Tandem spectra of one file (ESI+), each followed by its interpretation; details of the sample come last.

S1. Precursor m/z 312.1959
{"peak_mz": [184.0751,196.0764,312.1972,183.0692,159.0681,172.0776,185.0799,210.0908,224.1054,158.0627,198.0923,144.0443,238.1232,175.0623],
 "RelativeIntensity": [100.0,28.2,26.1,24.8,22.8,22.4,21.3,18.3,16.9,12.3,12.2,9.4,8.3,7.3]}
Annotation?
Best formula C20H25NO2 as [M+H]+; not identified further. Retention time: 5.8 min.
Peak assignments: 144.0443 = C9H6NO+ | 159.0681 = C10H9NO+• | 183.0692 = C12H9NO+• | 184.0751 = C12H10NO+ | 196.0764 = C13H10NO+ | 198.0923 = C13H12NO+ | 210.0908 = C14H12NO+ | 238.1232 = C16H16NO+ loss of C4H10O | 312.1972 = precursor

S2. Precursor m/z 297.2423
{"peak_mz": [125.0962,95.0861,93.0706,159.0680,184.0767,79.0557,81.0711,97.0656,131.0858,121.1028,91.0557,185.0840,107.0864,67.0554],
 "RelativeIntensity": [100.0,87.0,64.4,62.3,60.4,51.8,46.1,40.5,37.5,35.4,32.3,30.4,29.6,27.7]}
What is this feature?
C18H32O3, [M+H]+: FA 18:2;O or an isomer (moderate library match). Class: fatty acid. Retention time: 6.5 min.
Peak assignments: 67.0554 = C5H7+ | 81.0711 = C6H9+ | 93.0706 = C7H9+ | 95.0861 = C7H11+ | 97.0656 = C6H9O+ | 107.0864 = C8H11+ | 125.0962 = C8H13O+ | 131.0858 = C10H11+

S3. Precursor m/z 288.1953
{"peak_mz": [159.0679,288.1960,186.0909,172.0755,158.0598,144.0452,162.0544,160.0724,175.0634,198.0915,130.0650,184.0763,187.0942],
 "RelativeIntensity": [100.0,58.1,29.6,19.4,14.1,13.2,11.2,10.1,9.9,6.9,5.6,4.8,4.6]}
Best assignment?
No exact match. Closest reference: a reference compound, CCCCCCCCCc1c(C)c(O)c2ccccc2[n+]1[O-] ([M+H]+ 302.2115), shifted by -14.0157 (-CH2). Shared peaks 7, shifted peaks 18. Ion C18H26NO2+, neutral C18H25NO2. Likely change: one CH2 fewer (demethylated form or lower homolog). Treat the relationship as a lead only. Retention time: 5.6 min.
Peak assignments: 130.0650 = C9H8N+ | 144.0452 = C9H6NO+ | 158.0598 = C10H8NO+ | 159.0679 = C10H9NO+• | 162.0544 = C9H8NO2+ | 172.0755 = C11H10NO+ | 186.0909 = C12H12NO+ | 288.1960 = precursor

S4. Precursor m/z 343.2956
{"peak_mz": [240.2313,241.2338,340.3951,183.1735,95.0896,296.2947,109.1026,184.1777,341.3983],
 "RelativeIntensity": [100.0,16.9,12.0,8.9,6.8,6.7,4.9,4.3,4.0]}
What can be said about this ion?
The ion is C19H39N2O3+. Likely class: Carboxylic acids and derivatives. Estimated probability 1.00. Retention time: 12.5 min.
Peak assignments: 109.1026 = C8H13+ | 183.1735 = C12H23O+ | 240.2313 = C15H30NO+

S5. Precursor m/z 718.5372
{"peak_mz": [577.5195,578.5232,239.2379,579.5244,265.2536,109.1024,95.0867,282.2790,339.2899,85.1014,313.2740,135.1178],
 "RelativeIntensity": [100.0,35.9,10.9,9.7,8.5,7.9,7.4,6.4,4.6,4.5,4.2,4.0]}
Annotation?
PE 34:1, C39H76NO8P, [M+H]+; phosphatidylethanolamine by its class-specific fragments. Retention time: 12.5 min.
Peak assignments: 85.1014 = C6H13+ | 95.0867 = C7H11+ | 109.1024 = C8H13+ | 135.1178 = C10H15+ | 239.2379 = C16H31O+ | 265.2536 = C18H33O+ | 282.2790 = C18H36NO+ | 313.2740 = C19H37O3+ | 339.2899 = C21H39O3+ | 577.5195 = C37H69O4+

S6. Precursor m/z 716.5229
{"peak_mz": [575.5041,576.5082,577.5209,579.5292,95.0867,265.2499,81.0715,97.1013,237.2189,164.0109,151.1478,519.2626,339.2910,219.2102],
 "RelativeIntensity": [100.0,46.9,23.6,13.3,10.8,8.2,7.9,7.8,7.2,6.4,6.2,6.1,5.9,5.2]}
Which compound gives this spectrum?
phosphatidylethanolamine; PE 34:2; C39H74NO8P; [M+H]+. Sum composition; the individual chains are not resolved. Retention time: 9.4 min.
Peak assignments: 95.0867 = C7H11+ | 97.1013 = C7H13+ | 151.1478 = C11H19+ | 164.0109 = C4H7NO4P+ | 219.2102 = C16H27+ | 339.2910 = C21H39O3+ | 575.5041 = C37H67O4+ | 577.5209 = C37H69O4+

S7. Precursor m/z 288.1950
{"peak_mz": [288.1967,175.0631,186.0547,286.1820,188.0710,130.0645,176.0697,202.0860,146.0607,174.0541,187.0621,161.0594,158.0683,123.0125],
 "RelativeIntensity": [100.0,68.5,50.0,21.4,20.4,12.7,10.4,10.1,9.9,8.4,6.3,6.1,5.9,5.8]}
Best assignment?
The ion is C18H26NO2+. Likely class: Quinolines and derivatives. Estimated probability 1.00. Retention time: 7.8 min.
Peak assignments: 130.0645 = C9H8N+ | 146.0607 = C9H8NO+ | 161.0594 = C10H9O2+ | 174.0541 = C10H8NO2+ | 175.0631 = C10H9NO2+• | 188.0710 = C11H10NO2+ | 202.0860 = C12H12NO2+ loss of C6H14 | 288.1967 = precursor

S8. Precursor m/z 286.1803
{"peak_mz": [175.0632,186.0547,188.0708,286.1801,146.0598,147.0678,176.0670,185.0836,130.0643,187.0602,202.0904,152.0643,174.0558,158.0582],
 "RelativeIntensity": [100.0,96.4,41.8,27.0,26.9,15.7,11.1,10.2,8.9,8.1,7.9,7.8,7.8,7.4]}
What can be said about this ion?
C18H24NO2+; most likely C18H23NO2 as [M+H]+. No structure assigned. Likely class: Quinolines and derivatives. Estimated probability 0.91. Retention time: 8.1 min.
Peak assignments: 130.0643 = C9H8N+ | 146.0598 = C9H8NO+ | 147.0678 = C9H9NO+• | 174.0558 = C10H8NO2+ | 175.0632 = C10H9NO2+• | 185.0836 = C12H11NO+• | 186.0547 = C11H8NO2+ | 188.0708 = C11H10NO2+ loss of C7H14 | 286.1801 = precursor
Chance of each structure for C18H23NO2 [M+H]+: 1-hydroxy-2-(non-1-en-1-yl)quinolin-4-one, CCCCCCCC=Cc1cc(=O)c2ccccc2n1O, p=30% | CCCCCCCC=Cc1[nH]c2ccccc2c(=O)c1O (in silico), p=12% | not listed, p=58%

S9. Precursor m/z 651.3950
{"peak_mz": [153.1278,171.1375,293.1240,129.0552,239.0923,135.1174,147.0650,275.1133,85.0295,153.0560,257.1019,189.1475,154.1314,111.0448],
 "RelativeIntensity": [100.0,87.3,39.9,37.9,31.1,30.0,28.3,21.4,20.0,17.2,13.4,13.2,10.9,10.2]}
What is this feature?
C32H59O13+; most likely C32H58O13 as [M+H]+. No structure assigned. Likely class: Fatty Acyls. Estimated probability 1.00. Retention time: 6.0 min.
Peak assignments: 85.0295 = C4H5O2+ | 111.0448 = C6H7O2+ | 129.0552 = C6H9O3+ | 135.1174 = C10H15+ | 147.0650 = C6H11O4+ | 153.0560 = C8H9O3+ | 153.1278 = C10H17O+ | 171.1375 = C10H19O2+ | 239.0923 = C12H15O5+ | 257.1019 = C12H17O6+ | 275.1133 = C12H19O7+ | 293.1240 = C12H21O8+
Chance of each structure for C32H58O13 [M+H]+: Rha-Rha-C10-C10, CCCCCCCC(CC(=O)O)OC(=O)CC(CCCCCCC)OC1OC(C)C(O)C(O)C1OC1OC(C)C(O)C(O)C1O, p=49% | CCCCCCCC(CC(=O)O)OC(=O)CC(CCCCCCC)OC1OC(C)C(O)C(OC2OC(C)C(O)C(O)C2O)C1O, p=8% | not listed, p=43%

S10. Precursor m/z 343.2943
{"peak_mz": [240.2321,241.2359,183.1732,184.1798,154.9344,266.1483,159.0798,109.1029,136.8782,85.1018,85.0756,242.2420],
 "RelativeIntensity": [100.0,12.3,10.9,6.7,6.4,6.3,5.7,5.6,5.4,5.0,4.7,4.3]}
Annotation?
The ion is C19H39N2O3+. Likely class: Carboxylic acids and derivatives. Estimated probability 1.00. Retention time: 4.7 min.
Peak assignments: 85.0756 = C4H9N2+ | 85.1018 = C6H13+ | 159.0798 = C11H11O+ | 240.2321 = C15H30NO+

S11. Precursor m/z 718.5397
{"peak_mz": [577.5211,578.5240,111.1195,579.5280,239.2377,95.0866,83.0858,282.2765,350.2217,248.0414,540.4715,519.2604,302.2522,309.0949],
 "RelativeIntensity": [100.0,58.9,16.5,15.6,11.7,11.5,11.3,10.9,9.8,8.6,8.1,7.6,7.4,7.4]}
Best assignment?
Level 3: PE 34:1 | C39H76NO8P | [M+H]+. Retention time: 7.9 min.
Peak assignments: 83.0858 = C6H11+ | 95.0866 = C7H11+ | 239.2377 = C16H31O+ | 577.5211 = C37H69O4+

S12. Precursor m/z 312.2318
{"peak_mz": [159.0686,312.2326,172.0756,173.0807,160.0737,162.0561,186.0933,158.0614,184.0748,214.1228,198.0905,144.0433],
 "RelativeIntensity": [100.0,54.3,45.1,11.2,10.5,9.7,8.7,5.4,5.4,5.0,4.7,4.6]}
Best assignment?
C21H30NO+; most likely C21H29NO as [M+H]+. No structure assigned. Likely class: Quinolines and derivatives. Estimated probability 0.95. Retention time: 6.3 min.
Peak assignments: 158.0614 = C10H8NO+ | 159.0686 = C10H9NO+• | 172.0756 = C11H10NO+ | 184.0748 = C12H10NO+ | 198.0905 = C13H12NO+ | 214.1228 = C14H16NO+ loss of C7H14 | 312.2326 = precursor
Chance of each structure for C21H29NO [M+H]+: 2-(3'-(2'-hexylcyclopropyl)propyl)-4-hydroxyquinoline, CCCCCCC1CC1CCCc1cc(=O)c2ccccc2[nH]1, p=8% | CCCCCCCCCC=CCc1cc(=O)c2ccccc2[nH]1 (in silico), p=7% | not listed, p=85%

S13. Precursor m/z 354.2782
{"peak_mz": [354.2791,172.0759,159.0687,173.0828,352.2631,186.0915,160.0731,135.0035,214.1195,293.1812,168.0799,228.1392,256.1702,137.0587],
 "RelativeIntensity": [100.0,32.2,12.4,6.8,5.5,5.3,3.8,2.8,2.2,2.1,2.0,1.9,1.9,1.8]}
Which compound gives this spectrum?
C24H36NO+; most likely C24H35NO as [M+H]+. No structure assigned. Likely class: Quinolines and derivatives. Estimated probability 0.93. Retention time: 7.5 min.
Peak assignments: 159.0687 = C10H9NO+• | 172.0759 = C11H10NO+ | 173.0828 = C11H11NO+• | 186.0915 = C12H12NO+ | 228.1392 = C15H18NO+ | 256.1702 = C17H22NO+ loss of C7H14 | 354.2791 = precursor
Chance of each structure for C24H35NO [M+H]+: CCCCCCCCC=CCCCCCc1cc(=O)c2ccccc2[nH]1 (in silico), p=12% | not listed, p=88%

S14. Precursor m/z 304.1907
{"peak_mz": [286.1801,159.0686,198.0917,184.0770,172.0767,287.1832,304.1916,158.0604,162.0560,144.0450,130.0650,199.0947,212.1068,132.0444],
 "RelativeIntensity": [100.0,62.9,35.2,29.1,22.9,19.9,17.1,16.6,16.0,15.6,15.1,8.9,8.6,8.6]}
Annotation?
The ion is C18H26NO3+. Likely class: Quinolines and derivatives. Estimated probability 0.97. Retention time: 4.7 min.
Peak assignments: 130.0650 = C9H8N+ | 132.0444 = C8H6NO+ | 144.0450 = C9H6NO+ | 158.0604 = C10H8NO+ | 159.0686 = C10H9NO+• | 162.0560 = C9H8NO2+ | 172.0767 = C11H10NO+ | 286.1801 = C18H24NO2+ loss of H2O | 304.1916 = precursor

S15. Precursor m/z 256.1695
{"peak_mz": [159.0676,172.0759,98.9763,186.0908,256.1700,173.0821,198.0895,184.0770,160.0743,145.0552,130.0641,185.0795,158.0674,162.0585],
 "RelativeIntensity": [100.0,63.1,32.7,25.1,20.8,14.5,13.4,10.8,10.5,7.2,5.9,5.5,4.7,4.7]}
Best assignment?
The ion is C17H22NO+. Likely class: Quinolines and derivatives. Estimated probability 1.00. Retention time: 4.6 min.
Peak assignments: 159.0676 = C10H9NO+• | 172.0759 = C11H10NO+ loss of C6H12 | 184.0770 = C12H10NO+ loss of C5H12 | 186.0908 = C12H12NO+ loss of C5H10 | 256.1700 = precursor

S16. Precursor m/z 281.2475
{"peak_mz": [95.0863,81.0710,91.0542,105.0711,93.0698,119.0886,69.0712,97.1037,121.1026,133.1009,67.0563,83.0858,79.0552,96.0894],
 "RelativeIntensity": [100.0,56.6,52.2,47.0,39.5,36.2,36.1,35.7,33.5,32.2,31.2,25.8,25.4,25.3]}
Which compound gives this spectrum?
The ion is C18H33O2+. Estimated probability 1.00. Retention time: 6.3 min.
Peak assignments: 69.0712 = C5H9+ | 79.0552 = C6H7+ | 81.0710 = C6H9+ | 83.0858 = C6H11+ | 91.0542 = C7H7+ | 93.0698 = C7H9+ | 95.0863 = C7H11+ | 105.0711 = C8H9+ | 133.1009 = C10H13+

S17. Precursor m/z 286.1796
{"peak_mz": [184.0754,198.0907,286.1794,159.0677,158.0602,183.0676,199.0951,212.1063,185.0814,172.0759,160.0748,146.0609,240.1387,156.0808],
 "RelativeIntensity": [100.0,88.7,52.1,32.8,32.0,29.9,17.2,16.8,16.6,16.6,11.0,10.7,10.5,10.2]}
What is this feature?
C18H23NO2, [M+H]+, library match (level 2). SMILES c12ccccc1c(O)c(C)c(CC=CCCCCC)[n+]2[O-]. Retention time: 5.4 min.
Peak assignments: 146.0609 = C9H8NO+ | 156.0808 = C11H10N+ | 158.0602 = C10H8NO+ | 159.0677 = C10H9NO+• | 172.0759 = C11H10NO+ | 183.0676 = C12H9NO+• | 184.0754 = C12H10NO+ | 198.0907 = C13H12NO+ loss of C5H12O | 212.1063 = C14H14NO+ loss of C4H10O | 240.1387 = C16H18NO+ loss of C2H6O | 286.1794 = precursor

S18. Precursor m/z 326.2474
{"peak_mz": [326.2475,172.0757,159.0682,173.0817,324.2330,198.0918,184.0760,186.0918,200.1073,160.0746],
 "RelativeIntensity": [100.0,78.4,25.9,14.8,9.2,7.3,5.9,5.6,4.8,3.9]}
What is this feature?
C22H32NO+; most likely C22H31NO as [M+H]+. No structure assigned. Likely class: Quinolines and derivatives. Estimated probability 0.96. Retention time: 6.7 min.
Peak assignments: 159.0682 = C10H9NO+• | 172.0757 = C11H10NO+ | 184.0760 = C12H10NO+ | 186.0918 = C12H12NO+ | 198.0918 = C13H12NO+ | 200.1073 = C13H14NO+ | 326.2475 = precursor
Chance of each structure for C22H31NO [M+H]+: 2-[(E)-tridec-4-enyl]-1H-quinolin-4-one, CCCCCCCCC=CCCCc1cc(=O)c2ccccc2[nH]1, p=30% | not listed, p=70%

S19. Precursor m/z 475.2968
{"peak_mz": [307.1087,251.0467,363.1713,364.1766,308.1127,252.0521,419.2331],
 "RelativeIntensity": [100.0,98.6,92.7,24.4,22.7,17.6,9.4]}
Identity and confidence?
C28H44O4P+; most likely C28H43O4P as [M+H]+. No structure assigned. Likely class: Organic phosphoric acids and derivatives. Estimated probability 0.90. Retention time: 8.2 min.
Peak assignments: 251.0467 = C12H12O4P+ | 307.1087 = C16H20O4P+ | 363.1713 = C20H28O4P+ | 419.2331 = C24H36O4P+ loss of C4H8
Chance of each structure for C28H43O4P [M+H]+: bis(2,4-ditert-butylphenyl) hydrogen phosphate, CC(C)(C)c1ccc(OP(=O)(O)Oc2ccc(C(C)(C)C)cc2C(C)(C)C)c(C(C)(C)C)c1, p=30% | bis(2,6-ditert-butylphenyl) hydrogen phosphate, CC(C)(C)c1cccc(C(C)(C)C)c1OP(=O)(O)Oc1c(C(C)(C)C)cccc1C(C)(C)C, p=7% | CC(C)(C)CC(C)(C)c1ccc(OP(=O)(O)Oc2ccc(C(C)(C)CC(C)(C)C)cc2)cc1, p=4% | bis(3,5-ditert-butylphenyl) hydrogen phosphate, CC(C)(C)c1cc(OP(=O)(O)Oc2cc(C(C)(C)C)cc(C(C)(C)C)c2)cc(C(C)(C)C)c1, p=3% | not listed, p=56%

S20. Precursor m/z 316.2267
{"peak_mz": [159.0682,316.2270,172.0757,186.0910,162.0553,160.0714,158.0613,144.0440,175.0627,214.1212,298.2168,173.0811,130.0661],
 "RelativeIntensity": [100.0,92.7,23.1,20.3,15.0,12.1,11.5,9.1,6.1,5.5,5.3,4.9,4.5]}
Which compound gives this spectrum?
C20H30NO2+; most likely C20H29NO2 as [M+H]+. No structure assigned. Likely class: Quinolines and derivatives. Estimated probability 0.98. Retention time: 6.4 min.
Peak assignments: 130.0661 = C9H8N+ | 144.0440 = C9H6NO+ | 158.0613 = C10H8NO+ | 159.0682 = C10H9NO+• | 162.0553 = C9H8NO2+ | 172.0757 = C11H10NO+ | 186.0910 = C12H12NO+ | 298.2168 = C20H28NO+ loss of H2O | 316.2270 = precursor
Chance of each structure for C20H29NO2 [M+H]+: CCCCCCCCCCCc1cc(O)c2ccccc2[n+]1[O-] (in silico), p=13% | not listed, p=87%

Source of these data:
Sample origin: Pseudomonas aeruginosa
Acquired on: maXis
This injection: method: Bruker maXis LC-MS/MS; strain: PA14
Dataset: MIMB Feature Based Molecular Networking for Metabolite Annotation Sample Data
